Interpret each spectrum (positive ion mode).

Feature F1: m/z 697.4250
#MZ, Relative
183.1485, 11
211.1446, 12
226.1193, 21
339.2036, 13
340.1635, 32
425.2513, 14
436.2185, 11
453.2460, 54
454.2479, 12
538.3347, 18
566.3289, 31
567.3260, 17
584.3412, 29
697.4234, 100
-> Ion C32H57N8O9+, likely [M+H]+ of C32H56N8O9; structure open. Elutes at 3.5 min.
Assigned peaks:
211.1446 C11H19N2O2+
340.1635 C14H22N5O5+
453.2460 C20H33N6O6+
567.3260 C25H43N8O7+ (loss of C7H14O2)
584.3412 C26H46N7O8+ (loss of C6H11NO)
697.4234 precursor

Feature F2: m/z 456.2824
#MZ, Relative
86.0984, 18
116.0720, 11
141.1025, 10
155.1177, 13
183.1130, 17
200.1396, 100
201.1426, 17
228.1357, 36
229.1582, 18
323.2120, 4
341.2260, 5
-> Ion C21H38N5O6+, likely [M+H]+ of C21H37N5O6; structure open. Elutes at 3.3 min.
Chance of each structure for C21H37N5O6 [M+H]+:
CC(C)CC(NC(=O)C(N)CC(N)=O)C(=O)NC(CC(C)C)C(=O)N1CCCC1C(=O)O (in silico) 0.05
CCC(C)C(NC(=O)C(N)CC(N)=O)C(=O)NC(CC(C)C)C(=O)N1CCCC1C(=O)O (in silico) 0.04
CCC(C)C(NC(=O)C(CC(C)C)NC(=O)C(N)CC(N)=O)C(=O)N1CCCC1C(=O)O (in silico) 0.03
not listed 0.88
Assigned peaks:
116.0720 C5H10NO2+
141.1025 C7H13N2O+
155.1177 C8H15N2O+
183.1130 C9H15N2O2+
200.1396 C9H18N3O2+
228.1357 C10H18N3O3+
229.1582 C14H19N3+•

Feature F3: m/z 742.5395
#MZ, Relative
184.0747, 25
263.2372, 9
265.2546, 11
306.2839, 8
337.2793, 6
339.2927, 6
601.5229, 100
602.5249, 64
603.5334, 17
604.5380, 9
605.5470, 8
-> Ion formula C41H77NO8P+; adduct and structure open. Likely class: Glycerophospholipids. Elutes at 9.2 min.
Assigned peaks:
184.0747 C5H15NO4P+
263.2372 C18H31O+
601.5229 C39H69O4+ (loss of C2H8NO4P)

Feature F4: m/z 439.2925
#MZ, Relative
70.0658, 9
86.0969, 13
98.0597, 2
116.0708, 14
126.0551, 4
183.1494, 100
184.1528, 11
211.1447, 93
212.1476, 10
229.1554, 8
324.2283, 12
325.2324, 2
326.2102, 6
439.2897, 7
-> Ion C22H39N4O5+, likely [M+H]+ of C22H38N4O5; structure open. Likely class: Polypeptides. Elutes at 3.4 min.
Chance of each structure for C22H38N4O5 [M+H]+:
CC(C)CC(N)C(=O)N1CCCC1C(=O)NC(CC(C)C)C(=O)N1CCCC1C(=O)O (in silico) 0.07
CCC(C)C(N)C(=O)N1CCCC1C(=O)NC(CC(C)C)C(=O)N1CCCC1C(=O)O (in silico) 0.04
CCC(C)C(NC(=O)C1CCCN1C(=O)C(N)CC(C)C)C(=O)N1CCCC1C(=O)O (in silico) 0.03
not listed 0.86
Assigned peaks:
70.0658 C4H8N+
86.0969 C5H12N+
116.0708 C5H10NO2+
211.1447 C11H19N2O2+
229.1554 C11H21N2O3+
324.2283 C17H30N3O3+ (loss of C5H9NO2)
439.2897 precursor

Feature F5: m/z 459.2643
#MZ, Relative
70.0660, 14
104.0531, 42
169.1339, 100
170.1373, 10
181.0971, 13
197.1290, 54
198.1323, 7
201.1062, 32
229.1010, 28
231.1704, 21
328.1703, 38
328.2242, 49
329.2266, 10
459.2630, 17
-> Ion C21H39N4O5S+, likely [M+H]+ of C21H38N4O5S; structure open. Likely class: Carboxylic acids and derivatives. Elutes at 3.4 min.
Chance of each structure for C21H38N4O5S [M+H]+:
CSCCC(N)C(=O)N1CCCC1C(=O)NC(C(=O)NC(CC(C)C)C(=O)O)C(C)C (in silico) 0.14
CCC(C)C(NC(=O)C(NC(=O)C1CCCN1C(=O)C(N)CCSC)C(C)C)C(=O)O (in silico) 0.09
not listed 0.77
Assigned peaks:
70.0660 C4H8N+
104.0531 C4H10NS+
169.1339 C9H17N2O+
181.0971 C9H13N2O2+
197.1290 C10H17N2O2+
201.1062 C9H17N2OS+
231.1704 C11H23N2O3+
328.1703 C15H26N3O3S+ (loss of C6H13NO2)
328.2242 C16H30N3O4+ (loss of C5H9NOS)
459.2630 precursor

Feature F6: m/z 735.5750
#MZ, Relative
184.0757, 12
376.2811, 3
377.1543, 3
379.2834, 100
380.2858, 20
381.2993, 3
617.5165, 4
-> Ion formula C42H80NaO8+; adduct and structure open. Likely class: Glycerolipids. Elutes at 8.1 min.
Assigned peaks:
379.2834 C21H40NaO4+

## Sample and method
Organism: Homo sapiens
Mass spectrometer: maXis
Study design: Human breast milk from mothers of late preterm infants was profiled by untargeted metabolomics.
Preparation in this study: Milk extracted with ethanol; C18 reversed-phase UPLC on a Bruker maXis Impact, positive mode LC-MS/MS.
Material: breast milk
Method: C18 RP-UPLC, positive mode, Bruker maXis Impact
Clinical group: healthy
Extract: ethanol
